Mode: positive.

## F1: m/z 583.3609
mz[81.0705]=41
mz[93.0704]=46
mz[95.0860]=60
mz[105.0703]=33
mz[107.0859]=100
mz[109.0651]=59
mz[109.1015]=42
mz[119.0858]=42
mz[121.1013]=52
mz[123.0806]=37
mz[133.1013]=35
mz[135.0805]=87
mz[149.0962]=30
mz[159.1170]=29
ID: The ion is best explained as C35H51O7+. Retention 717 s.
Annotated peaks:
81.0705 C6H9+
93.0704 C7H9+
95.0860 C7H11+
105.0703 C8H9+
107.0859 C8H11+
109.0651 C7H9O+
109.1015 C8H13+
119.0858 C9H11+
121.1013 C9H13+
123.0806 C8H11O+
133.1013 C10H13+
135.0805 C9H11O+
149.0962 C10H13O+
159.1170 C12H15+

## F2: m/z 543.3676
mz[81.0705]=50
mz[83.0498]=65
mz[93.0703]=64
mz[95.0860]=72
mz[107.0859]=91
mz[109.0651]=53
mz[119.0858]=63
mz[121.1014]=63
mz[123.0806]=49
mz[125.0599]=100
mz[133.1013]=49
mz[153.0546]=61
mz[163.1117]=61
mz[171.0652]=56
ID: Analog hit: alisol A 24-acetate | CC(=O)OC(C(O)CC(C)C1=C2CC(O)C3C4(C)CCC(=O)C(C)(C)C4CCC3(C)C2(C)CC1)C(C)(C)O | [M+H-H2O]+ | delta +27.9949 | +CO. Ion formula C33H51O6+. Treat the relationship as a lead only. Retention 717 s.
Annotated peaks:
81.0705 C6H9+
83.0498 C5H7O+
93.0703 C7H9+
95.0860 C7H11+
107.0859 C8H11+
109.0651 C7H9O+
119.0858 C9H11+
121.1014 C9H13+
123.0806 C8H11O+
125.0599 C7H9O2+
133.1013 C10H13+
163.1117 C11H15O+

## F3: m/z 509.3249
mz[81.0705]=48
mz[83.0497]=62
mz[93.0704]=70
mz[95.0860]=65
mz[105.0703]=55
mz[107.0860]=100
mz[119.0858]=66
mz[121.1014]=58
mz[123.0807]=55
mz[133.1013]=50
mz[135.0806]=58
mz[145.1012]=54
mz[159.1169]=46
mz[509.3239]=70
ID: Level 3: related to the [M+H-H2O]+ ion of Alisol F 24-acetate, CC(=O)OC(C1CC(C)C2=C3CC(O)C4C5(C)CCC(=O)C(C)(C)C5CCC4(C)C3(C)CC2O1)C(C)(C)O, with -H4 (-4.0313 Da). That gives C32H45O5+. Treat the relationship as a lead only. Retention 721 s.
Annotated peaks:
81.0705 C6H9+
83.0497 C5H7O+
93.0704 C7H9+
95.0860 C7H11+
105.0703 C8H9+
107.0860 C8H11+
119.0858 C9H11+
121.1014 C9H13+
123.0807 C8H11O+
133.1013 C10H13+
145.1012 C11H13+
159.1169 C12H15+
509.3239 precursor

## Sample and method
Organism: Streptomyces scabies
Instrument: Q Exactive
Extract: methanol
Medium: YMS
Genotype: knockout
Study: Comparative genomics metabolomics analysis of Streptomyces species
